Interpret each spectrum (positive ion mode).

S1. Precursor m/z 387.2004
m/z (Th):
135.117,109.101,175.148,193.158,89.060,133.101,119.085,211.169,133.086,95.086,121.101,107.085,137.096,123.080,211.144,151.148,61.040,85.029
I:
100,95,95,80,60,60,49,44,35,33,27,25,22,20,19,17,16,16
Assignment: Ion C19H31O8+, likely [M+H]+ of C19H30O8; structure open. Observed at 155 s.
Peak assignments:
  211.169 C13H23O2+
  193.158 C13H21O+
  175.148 C13H19+
  151.148 C11H19+
  137.096 C9H13O+
  135.117 C10H15+
  133.101 C10H13+
  133.086 C6H13O3+
  123.080 C8H11O+
  121.101 C9H13+
  119.085 C9H11+
  109.101 C8H13+
  107.085 C8H11+
  95.086 C7H11+
  89.060 C4H9O2+
  85.029 C4H5O2+

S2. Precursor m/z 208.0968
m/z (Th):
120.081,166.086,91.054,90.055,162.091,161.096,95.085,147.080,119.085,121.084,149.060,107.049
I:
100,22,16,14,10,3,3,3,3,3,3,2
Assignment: Ion C11H14NO3+, likely [M+H]+ of C11H13NO3; structure open. Observed at 154 s.
Peak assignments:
  166.086 C9H12NO2+ loss of C2H2O
  162.091 C10H12NO+ loss of CH2O2
  120.081 C8H10N+ loss of C3H4O3
  91.054 C7H7+
  90.055 C3H8NO2+
Ranked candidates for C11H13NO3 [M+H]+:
  N-acetylphenylalanine, CC(=O)NC(Cc1ccccc1)C(=O)O 0.26
  something else 0.74

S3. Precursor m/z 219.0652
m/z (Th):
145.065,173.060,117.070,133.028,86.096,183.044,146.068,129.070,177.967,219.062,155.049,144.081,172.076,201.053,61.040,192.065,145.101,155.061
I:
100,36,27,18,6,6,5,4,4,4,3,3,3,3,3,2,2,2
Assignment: Ion C12H11O4+, likely [M+H]+ of C12H10O4; structure open. Observed at 154 s.
Peak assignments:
  219.062 C12H11O4+ (precursor)
  183.044 C12H7O2+ loss of 2 H2O
  173.060 C11H9O2+ loss of CH2O2
  145.065 C10H9O+ loss of C2H2O3
  133.028 C8H5O2+ loss of C4H6O2
  117.070 C9H9+

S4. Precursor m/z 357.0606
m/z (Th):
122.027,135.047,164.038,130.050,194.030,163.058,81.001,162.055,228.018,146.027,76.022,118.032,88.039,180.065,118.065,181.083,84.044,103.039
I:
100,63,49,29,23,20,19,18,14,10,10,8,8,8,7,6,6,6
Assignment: Ion C11H21N2O5S3+, likely [M+H]+ of C11H20N2O5S3; structure open. Class: Carboxylic acids and derivatives. Observed at 143 s.
Peak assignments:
  228.018 C6H14NO2S3+
  194.030 C6H12NO2S2+
  181.083 C6H17N2S2+
  180.065 C9H10NO3+
  164.038 C5H10NO3S+
  163.058 C10H11S+
  162.055 C9H8NO2+
  146.027 C5H8NO2S+
  135.047 C5H11O2S+
  130.050 C5H8NO3+
  122.027 C3H8NO2S+
  118.065 C8H8N+
  118.032 C4H8NOS+
  103.039 C4H7O3+
  88.039 C3H6NO2+
  84.044 C4H6NO+
  81.001 CH5O2S+
  76.022 C2H6NS+
Ranked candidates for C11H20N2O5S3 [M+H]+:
  CC(=O)NC(CSC(=S)NCCCCS(C)(=O)=O)C(=O)O (in silico) 0.16
  something else 0.84

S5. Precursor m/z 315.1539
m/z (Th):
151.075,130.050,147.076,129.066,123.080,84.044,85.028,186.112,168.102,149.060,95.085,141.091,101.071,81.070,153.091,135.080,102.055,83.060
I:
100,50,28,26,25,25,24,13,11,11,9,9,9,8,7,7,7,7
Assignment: Ion C14H23N2O6+, likely [M+H]+ of C14H22N2O6; structure open. Class: Carboxylic acids and derivatives. Observed at 133 s.
Peak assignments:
  186.112 C9H16NO3+
  168.102 C9H14NO2+
  153.091 C9H13O2+
  151.075 C9H11O2+
  149.060 C9H9O2+
  147.076 C5H11N2O3+
  141.091 C8H13O2+
  135.080 C9H11O+
  130.050 C5H8NO3+
  129.066 C5H9N2O2+
  123.080 C8H11O+
  102.055 C4H8NO2+
  101.071 C4H9N2O+
  95.085 C7H11+
  85.028 C4H5O2+
  84.044 C4H6NO+
  83.060 C4H7N2+
  81.070 C6H9+

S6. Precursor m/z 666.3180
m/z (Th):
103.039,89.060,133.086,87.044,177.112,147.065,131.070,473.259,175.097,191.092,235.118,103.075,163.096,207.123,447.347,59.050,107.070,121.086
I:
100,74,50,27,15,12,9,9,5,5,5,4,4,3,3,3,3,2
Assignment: Ion C26H52NO18+, likely [M+NH4]+ of C26H48O18; structure open. Class: Organooxygen compounds. Observed at 160 s.
Peak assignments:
  473.259 C20H41O12+
  235.118 C10H19O6+
  191.092 C8H15O5+
  177.112 C8H17O4+
  175.097 C8H15O4+
  147.065 C6H11O4+
  133.086 C6H13O3+
  131.070 C6H11O3+
  103.039 C4H7O3+
  89.060 C4H9O2+
  87.044 C4H7O2+
Ranked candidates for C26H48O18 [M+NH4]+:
  O=C(COCCOCCOCCOCCOCCOCCOCCOCCOCCO)OC1OC(C(=O)O)C(O)C(O)C1O (in silico) 0.09
  O=C(O)COCCOCCOCCOCCOCCOCCOCCOCCOCCOC1OC(C(=O)O)C(O)C(O)C1O (in silico) 0.04
  something else 0.87

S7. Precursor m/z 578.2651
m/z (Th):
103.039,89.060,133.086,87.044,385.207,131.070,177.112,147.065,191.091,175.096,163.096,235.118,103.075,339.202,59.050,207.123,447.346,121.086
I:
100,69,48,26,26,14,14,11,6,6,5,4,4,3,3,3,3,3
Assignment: Ion C22H44NO16+, likely [M+NH4]+ of C22H40O16; structure open. Class: Organooxygen compounds. Observed at 141 s.
Peak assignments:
  385.207 C16H33O10+
  235.118 C10H19O6+
  191.091 C8H15O5+
  177.112 C8H17O4+
  175.096 C8H15O4+
  163.096 C7H15O4+
  147.065 C6H11O4+
  133.086 C6H13O3+
  131.070 C6H11O3+
  103.075 C5H11O2+
  103.039 C4H7O3+
  89.060 C4H9O2+
  87.044 C4H7O2+
Ranked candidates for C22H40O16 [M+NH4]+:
  O=C(COCCOCCOCCOCCOCCOCCOCCO)OC1OC(C(=O)O)C(O)C(O)C1O (in silico) 0.14
  something else 0.86

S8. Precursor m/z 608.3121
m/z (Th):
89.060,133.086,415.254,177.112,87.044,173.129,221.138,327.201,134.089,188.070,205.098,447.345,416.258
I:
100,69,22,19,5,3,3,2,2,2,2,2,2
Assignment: Ion C24H50NO16+, likely [M+NH4]+ of C24H46O16; structure open. Class: Organooxygen compounds. Observed at 151 s.
Peak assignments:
  415.254 C18H39O10+
  177.112 C8H17O4+
  133.086 C6H13O3+
  89.060 C4H9O2+
  87.044 C4H7O2+
Ranked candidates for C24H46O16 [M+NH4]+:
  O=C(O)C1OC(OCCOCCOCCOCCOCCOCCOCCOCCOCCO)C(O)C(O)C1O (in silico) 0.12
  something else 0.88

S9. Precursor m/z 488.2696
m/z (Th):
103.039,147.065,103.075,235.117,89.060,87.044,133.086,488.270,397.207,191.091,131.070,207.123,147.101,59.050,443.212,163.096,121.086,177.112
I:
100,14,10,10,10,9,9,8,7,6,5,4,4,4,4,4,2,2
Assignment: Ion C20H42NO12+, likely [M+NH4]+ of C20H38O12; structure open. Class: Carboxylic acids and derivatives. Observed at 161 s.
Peak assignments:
  488.270 C20H42NO12+ (precursor)
  397.207 C17H33O10+ loss of C3H9NO2
  235.117 C10H19O6+
  207.123 C9H19O5+
  191.091 C8H15O5+
  147.101 C7H15O3+
  147.065 C6H11O4+
  133.086 C6H13O3+
  131.070 C6H11O3+
  103.075 C5H11O2+
  103.039 C4H7O3+
  89.060 C4H9O2+
  87.044 C4H7O2+
  59.050 C3H7O+
Ranked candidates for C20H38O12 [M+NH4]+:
  CCOC(=O)COCCOCCOCCOCCOCCOCCOCCOCC(=O)O (in silico) 0.15
  COC(=O)CCOCCOCCOCCOCCOCCOCCOCCOCC(=O)O 0.13
  COC(=O)COCCOCCOCCOCCOCCOCCOCCOCC(=O)OC 0.04
  CC(=O)OCCOCCOCCOCCOCCOCCOCCOCCOCC(=O)O 0.03
  something else 0.65

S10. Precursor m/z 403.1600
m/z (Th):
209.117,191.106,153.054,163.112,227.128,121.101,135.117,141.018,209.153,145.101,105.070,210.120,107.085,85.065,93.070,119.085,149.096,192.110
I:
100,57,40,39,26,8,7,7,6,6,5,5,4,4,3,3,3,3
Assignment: Ion C18H27O10+, likely [M+H]+ of C18H26O10; structure open. Observed at 157 s.
Peak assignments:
  227.128 C12H19O4+
  209.153 C13H21O2+
  209.117 C12H17O3+
  191.106 C12H15O2+
  163.112 C11H15O+
  153.054 C8H9O3+
  145.101 C11H13+
  141.018 C6H5O4+
  135.117 C10H15+
  121.101 C9H13+
  105.070 C8H9+

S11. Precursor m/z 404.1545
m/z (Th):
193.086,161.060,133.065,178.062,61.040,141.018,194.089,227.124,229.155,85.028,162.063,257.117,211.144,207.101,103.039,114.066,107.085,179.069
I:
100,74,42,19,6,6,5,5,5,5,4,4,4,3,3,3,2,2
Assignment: Ion C17H26NO10+, likely [M+NH4]+ of C17H22O10; structure open. Observed at 131 s.
Peak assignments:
  257.117 C16H17O3+
  193.086 C11H13O3+
  178.062 C10H10O3+•
  161.060 C10H9O2+
  141.018 C6H5O4+
  133.065 C9H9O+
  85.028 C4H5O2+

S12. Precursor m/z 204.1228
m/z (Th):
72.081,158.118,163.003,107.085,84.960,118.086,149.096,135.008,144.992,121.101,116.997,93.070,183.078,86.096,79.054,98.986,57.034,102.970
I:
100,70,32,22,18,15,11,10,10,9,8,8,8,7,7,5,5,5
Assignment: The ion is C9H18NO4+. Class: Carboxylic acids and derivatives. Observed at 147 s.
Peak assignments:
  158.118 C8H16NO2+ loss of CH2O2
  118.086 C5H12NO2+ loss of C4H6O2
  107.085 C8H11+ loss of CH7NO4
  93.070 C7H9+
  86.096 C5H12N+
  79.054 C6H7+
  72.081 C4H10N+
  57.034 C3H5O+

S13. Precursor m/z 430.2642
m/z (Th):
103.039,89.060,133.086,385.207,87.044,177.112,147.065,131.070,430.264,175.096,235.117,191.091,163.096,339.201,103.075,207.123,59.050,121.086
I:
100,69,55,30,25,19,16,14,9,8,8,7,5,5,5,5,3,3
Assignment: Ion C18H40NO10+, likely [M+NH4]+ of C18H36O10; structure open. Observed at 148 s.
Peak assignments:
  430.264 C18H40NO10+ (precursor)
  385.207 C16H33O10+ loss of C2H7N
  339.201 C15H31O8+ loss of C3H9NO2
  235.117 C10H19O6+
  207.123 C9H19O5+
  191.091 C8H15O5+
  177.112 C8H17O4+
  175.096 C8H15O4+
  163.096 C7H15O4+
  147.065 C6H11O4+
  133.086 C6H13O3+
  131.070 C6H11O3+
  103.075 C5H11O2+
  103.039 C4H7O3+
  89.060 C4H9O2+
  87.044 C4H7O2+
Ranked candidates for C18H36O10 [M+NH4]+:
  CCOC(=O)COCCOCCOCCOCCOCCOCCOCCO 0.35
  COC(=O)CCOCCOCCOCCOCCOCCOCCOCCO 0.13
  something else 0.52

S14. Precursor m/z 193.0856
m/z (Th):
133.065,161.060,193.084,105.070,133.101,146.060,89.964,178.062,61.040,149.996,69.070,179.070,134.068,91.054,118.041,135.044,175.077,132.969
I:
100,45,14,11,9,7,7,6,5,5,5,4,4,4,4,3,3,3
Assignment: The ion is C11H13O3+. Observed at 131 s.
Peak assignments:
  193.084 C11H13O3+ (precursor)
  179.070 C10H11O3+ loss of CH2
  161.060 C10H9O2+ loss of CH4O
  133.065 C9H9O+ loss of C2H4O2
  105.070 C8H9+ loss of C3H4O3
  69.070 C5H9+

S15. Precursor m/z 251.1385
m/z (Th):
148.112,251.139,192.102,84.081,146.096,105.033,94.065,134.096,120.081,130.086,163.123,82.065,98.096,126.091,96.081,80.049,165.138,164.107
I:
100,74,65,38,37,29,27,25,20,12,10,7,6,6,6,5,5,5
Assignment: The ion is C13H19N2O3+. Observed at 139 s.
Peak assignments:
  251.139 C13H19N2O3+ (precursor)
  192.102 C11H14NO2+ loss of C2H5NO
  165.138 C10H17N2+ loss of C3H2O3
  164.107 C10H14NO+ loss of C3H5NO2
  163.123 C10H15N2+ loss of C3H4O3
  148.112 C10H14N+
  146.096 C10H12N+
  134.096 C9H12N+
  130.086 C6H12NO2+
  126.091 C7H12NO+
  120.081 C8H10N+
  105.033 C7H5O+
  98.096 C6H12N+
  96.081 C6H10N+
  94.065 C6H8N+
  84.081 C5H10N+
  82.065 C5H8N+
  80.049 C5H6N+

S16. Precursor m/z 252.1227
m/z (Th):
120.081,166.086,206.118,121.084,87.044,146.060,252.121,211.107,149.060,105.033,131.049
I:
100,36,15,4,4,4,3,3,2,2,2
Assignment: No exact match. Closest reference: 3-hydroxypentanoyl phenylalanine, CCC(O)CC(=O)NC(Cc1ccccc1)C(=O)O ([M+H]+ 266.1387), shifted by -14.0157 (-CH2). Ion C13H18NO4+, neutral C13H17NO4. Suggests one CH2 fewer (demethylated form or lower homolog). Observed at 158 s.
Peak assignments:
  252.121 C13H18NO4+ (precursor)
  206.118 C12H16NO2+ loss of CH2O2
  166.086 C9H12NO2+ loss of C4H6O2
  149.060 C9H9O2+
  146.060 C9H8NO+
  131.049 C9H7O+
  120.081 C8H10N+
  87.044 C4H7O2+

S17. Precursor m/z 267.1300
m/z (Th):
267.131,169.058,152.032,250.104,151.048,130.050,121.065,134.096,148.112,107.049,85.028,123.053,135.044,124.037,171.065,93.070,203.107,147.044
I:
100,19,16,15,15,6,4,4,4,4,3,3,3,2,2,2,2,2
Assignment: The ion is C11H20N2NaO4+. Observed at 132 s.
Peak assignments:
  267.131 C11H20N2NaO4+ (precursor)
  250.104 C11H17NNaO4+ loss of NH3
  169.058 C5H10N2NaO3+ loss of C6H10O
  152.032 C5H7NNaO3+
  151.048 C5H8N2NaO2+
  148.112 C10H14N+
  147.044 C9H7O2+
  135.044 C8H7O2+
  134.096 C9H12N+
  130.050 C5H8NO3+
  124.037 C4H7NNaO2+
  123.053 C4H8N2NaO+
  121.065 C8H9O+
  107.049 C7H7O+
  93.070 C7H9+
  85.028 C4H5O2+

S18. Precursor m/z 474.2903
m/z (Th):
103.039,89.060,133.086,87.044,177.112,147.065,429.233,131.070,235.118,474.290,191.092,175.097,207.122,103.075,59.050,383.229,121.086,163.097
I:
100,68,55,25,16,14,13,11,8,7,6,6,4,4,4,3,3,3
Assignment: Ion C20H44NO11+, likely [M+NH4]+ of C20H40O11; structure open. Observed at 159 s.
Peak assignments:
  474.290 C20H44NO11+ (precursor)
  429.233 C18H37O11+ loss of C2H7N
  235.118 C10H19O6+
  207.122 C9H19O5+
  191.092 C8H15O5+
  177.112 C8H17O4+
  175.097 C8H15O4+
  147.065 C6H11O4+
  133.086 C6H13O3+
  131.070 C6H11O3+
  103.039 C4H7O3+
  89.060 C4H9O2+
  87.044 C4H7O2+
Ranked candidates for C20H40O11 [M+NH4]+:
  CCOC(=O)COCCOCCOCCOCCOCCOCCOCCOCCO (in silico) 0.19
  something else 0.81

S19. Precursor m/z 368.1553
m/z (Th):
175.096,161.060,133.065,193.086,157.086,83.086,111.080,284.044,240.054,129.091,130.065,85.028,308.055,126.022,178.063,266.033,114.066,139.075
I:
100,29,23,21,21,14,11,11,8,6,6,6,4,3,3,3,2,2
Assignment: Ion C14H26NO10+, likely [M+NH4]+ of C14H22O10; structure open. Observed at 134 s.
Peak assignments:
  193.086 C11H13O3+
  175.096 C8H15O4+
  161.060 C10H9O2+
  157.086 C8H13O3+
  133.065 C9H9O+
  129.091 C7H13O2+
  111.080 C7H11O+
  85.028 C4H5O2+
  83.086 C6H11+
Ranked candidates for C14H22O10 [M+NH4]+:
  O=C(O)CCCCCCC(=O)OC1OC(C(=O)O)C(O)C(O)C1O (in silico) 0.16
  something else 0.84

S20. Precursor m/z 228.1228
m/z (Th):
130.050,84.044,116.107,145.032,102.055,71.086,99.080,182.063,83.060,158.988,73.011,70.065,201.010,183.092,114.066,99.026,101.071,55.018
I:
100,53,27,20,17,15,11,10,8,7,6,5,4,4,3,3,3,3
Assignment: The ion is C11H18NO4+. Observed at 135 s.
Peak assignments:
  130.050 C5H8NO3+ loss of C6H10O
  116.107 C6H14NO+
  102.055 C4H8NO2+
  99.080 C6H11O+
  84.044 C4H6NO+
  71.086 C5H11+
  70.065 C4H8N+

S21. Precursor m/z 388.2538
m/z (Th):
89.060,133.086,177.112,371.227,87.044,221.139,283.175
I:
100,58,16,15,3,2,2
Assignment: C16H34O9, seen as [M+NH4]+; assigned to Octaethylene glycol, OCCOCCOCCOCCOCCOCCOCCOCCO. Class: Organooxygen compounds. Observed at 146 s.
Peak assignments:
  371.227 C16H35O9+ loss of NH3
  177.112 C8H17O4+ (*CCOCCOCCOCCO)
  133.086 C6H13O3+ (*CCOCCOCCO)
  89.060 C4H9O2+ (*CCOCCO)
Ranked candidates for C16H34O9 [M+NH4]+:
  Octaethylene glycol, OCCOCCOCCOCCOCCOCCOCCOCCO 0.90
  something else 0.10

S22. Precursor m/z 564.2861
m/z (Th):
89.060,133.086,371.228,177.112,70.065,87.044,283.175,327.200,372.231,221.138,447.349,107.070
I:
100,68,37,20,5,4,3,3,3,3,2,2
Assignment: Ion C22H46NO15+, likely [M+NH4]+ of C22H42O15; structure open. Class: Organooxygen compounds. Observed at 141 s.
Peak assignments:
  371.228 C16H35O9+
  177.112 C8H17O4+
  133.086 C6H13O3+
  89.060 C4H9O2+
Ranked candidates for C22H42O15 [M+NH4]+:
  O=C(O)C1OC(OCCOCCOCCOCCOCCOCCOCCOCCO)C(O)C(O)C1O (in silico) 0.16
  something else 0.84

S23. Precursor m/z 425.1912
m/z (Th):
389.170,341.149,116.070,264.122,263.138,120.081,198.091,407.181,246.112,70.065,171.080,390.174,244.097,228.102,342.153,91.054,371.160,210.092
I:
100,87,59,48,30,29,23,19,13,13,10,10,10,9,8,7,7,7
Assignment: Ion C20H29N2O8+, likely [M+H]+ of C20H28N2O8; structure open. Class: Carboxylic acids and derivatives. Observed at 137 s.
Peak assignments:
  407.181 C20H27N2O7+ loss of H2O
  389.170 C20H25N2O6+ loss of 2 H2O
  371.160 C20H23N2O5+ loss of 3 H2O
  341.149 C19H21N2O4+ loss of CH8O4
  264.122 C14H18NO4+
  263.138 C14H19N2O3+
  246.112 C14H16NO3+
  244.097 C14H14NO3+
  228.102 C14H14NO2+
  210.092 C14H12NO+
  198.091 C13H12NO+
  171.080 C12H11O+
  120.081 C8H10N+
  116.070 C5H10NO2+
  91.054 C7H7+
  70.065 C4H8N+
Ranked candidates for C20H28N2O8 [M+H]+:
  O=C(CNC(Cc1ccccc1)C(=O)N1CCCC1C(=O)O)C(O)C(O)C(O)CO (in silico) 0.13
  O=C(O)C1CCCN1C(=O)C(Cc1ccccc1)NCC1(O)OC(CO)C(O)C1O (in silico) 0.04
  something else 0.83

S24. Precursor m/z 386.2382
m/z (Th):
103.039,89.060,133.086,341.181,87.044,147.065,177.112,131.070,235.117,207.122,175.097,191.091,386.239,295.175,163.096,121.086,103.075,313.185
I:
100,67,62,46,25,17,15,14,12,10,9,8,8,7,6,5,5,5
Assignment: Ion C16H36NO9+, likely [M+NH4]+ of C16H32O9; structure open. Observed at 130 s.
Peak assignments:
  386.239 C16H36NO9+ (precursor)
  341.181 C14H29O9+ loss of C2H7N
  313.185 C13H29O8+ loss of C3H7NO
  295.175 C13H27O7+ loss of C3H9NO2
  207.122 C9H19O5+
  191.091 C8H15O5+
  177.112 C8H17O4+
  175.097 C8H15O4+
  163.096 C7H15O4+
  147.065 C6H11O4+
  133.086 C6H13O3+
  131.070 C6H11O3+
  121.086 C5H13O3+
  103.075 C5H11O2+
  103.039 C4H7O3+
  89.060 C4H9O2+
  87.044 C4H7O2+
Ranked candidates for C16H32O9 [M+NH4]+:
  CCOC(=O)COCCOCCOCCOCCOCCOCCO 0.14
  something else 0.86

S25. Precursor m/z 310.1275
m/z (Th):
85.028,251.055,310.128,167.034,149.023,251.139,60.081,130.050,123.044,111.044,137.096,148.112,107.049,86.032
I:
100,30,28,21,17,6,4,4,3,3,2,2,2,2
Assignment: The ion is C15H20NO6+. Observed at 138 s.
Peak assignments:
  310.128 C15H20NO6+ (precursor)
  251.055 C12H11O6+ loss of C3H9N
  167.034 C8H7O4+
  149.023 C8H5O3+
  85.028 C4H5O2+

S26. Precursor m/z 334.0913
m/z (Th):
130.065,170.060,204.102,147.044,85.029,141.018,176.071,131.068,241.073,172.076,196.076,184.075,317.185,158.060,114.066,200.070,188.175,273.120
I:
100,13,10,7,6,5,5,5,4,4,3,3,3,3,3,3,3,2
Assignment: The ion is C16H16NO7+. Observed at 139 s.
Peak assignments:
  204.102 C12H14NO2+
  176.071 C10H10NO2+
  170.060 C11H8NO+
  147.044 C9H7O2+
  141.018 C6H5O4+
  130.065 C9H8N+
  85.029 C4H5O2+
Ranked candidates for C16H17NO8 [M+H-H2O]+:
  Indolylacetylglucuronide, O=C(Cc1c[nH]c2ccccc12)OC1OC(C(=O)O)C(O)C(O)C1O 0.20
  something else 0.80

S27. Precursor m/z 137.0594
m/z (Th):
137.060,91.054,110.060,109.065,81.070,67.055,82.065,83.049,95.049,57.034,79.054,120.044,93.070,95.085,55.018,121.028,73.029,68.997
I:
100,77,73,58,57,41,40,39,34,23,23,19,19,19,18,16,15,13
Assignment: The ion is C8H9O2+. May be an in-source fragment. Observed at 156 s.
Peak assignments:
  137.060 C8H9O2+ (precursor)
  121.028 C7H5O2+ loss of CH4
  109.065 C7H9O+ loss of CO
  95.049 C6H7O+ loss of C2H2O
  93.070 C7H9+ loss of CO2
  91.054 C7H7+ loss of CH2O2
  83.049 C5H7O+ loss of C3H2O
  81.070 C6H9+ loss of C2O2
  79.054 C6H7+ loss of C2H2O2
  73.029 C3H5O2+ loss of C5H4
  68.997 C3HO2+ loss of C5H8
  67.055 C5H7+ loss of C3H2O2
  57.034 C3H5O+ loss of C5H4O
  55.018 C3H3O+ loss of C5H6O

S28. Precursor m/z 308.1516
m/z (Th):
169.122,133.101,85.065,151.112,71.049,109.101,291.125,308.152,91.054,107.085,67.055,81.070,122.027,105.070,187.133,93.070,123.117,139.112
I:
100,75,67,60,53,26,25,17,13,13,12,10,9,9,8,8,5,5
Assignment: The ion is C13H26NO5S+. Class: Carboxylic acids and derivatives. Observed at 150 s.
Peak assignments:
  308.152 C13H26NO5S+ (precursor)
  291.125 C13H23O5S+ loss of NH3
  187.133 C10H19O3+
  169.122 C10H17O2+
  151.112 C10H15O+
  139.112 C9H15O+
  133.101 C10H13+
  123.117 C9H15+
  122.027 C3H8NO2S+
  109.101 C8H13+
  107.085 C8H11+
  105.070 C8H9+
  93.070 C7H9+
  91.054 C7H7+
  85.065 C5H9O+
  81.070 C6H9+
  71.049 C4H7O+
  67.055 C5H7+

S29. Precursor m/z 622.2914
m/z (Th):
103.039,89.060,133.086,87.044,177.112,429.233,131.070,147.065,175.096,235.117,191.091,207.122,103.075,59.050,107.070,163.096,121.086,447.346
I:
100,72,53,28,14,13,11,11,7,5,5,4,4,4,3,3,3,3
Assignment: Ion C24H48NO17+, likely [M+NH4]+ of C24H44O17; structure open. Class: Organooxygen compounds. Observed at 151 s.
Peak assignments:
  429.233 C18H37O11+
  235.117 C10H19O6+
  191.091 C8H15O5+
  177.112 C8H17O4+
  175.096 C8H15O4+
  147.065 C6H11O4+
  133.086 C6H13O3+
  131.070 C6H11O3+
  103.039 C4H7O3+
  89.060 C4H9O2+
  87.044 C4H7O2+
Ranked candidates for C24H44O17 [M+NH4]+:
  O=C(COCCOCCOCCOCCOCCOCCOCCOCCO)OC1OC(C(=O)O)C(O)C(O)C1O (in silico) 0.14
  something else 0.86

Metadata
Sample origin: Homo sapiens
Instrument: Q Exactive
Study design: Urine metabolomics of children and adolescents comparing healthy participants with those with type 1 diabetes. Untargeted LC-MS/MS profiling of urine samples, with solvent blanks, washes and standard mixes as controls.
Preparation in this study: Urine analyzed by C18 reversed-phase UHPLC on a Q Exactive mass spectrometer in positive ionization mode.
This injection: clinical group: type 1 diabetes; material: urine; method: C18 RP-UHPLC positive mode, Q Exactive
Data set: SEED Grants - - Urine
Keywords: GNPS, Urine, SEED Grants, Metabolomics
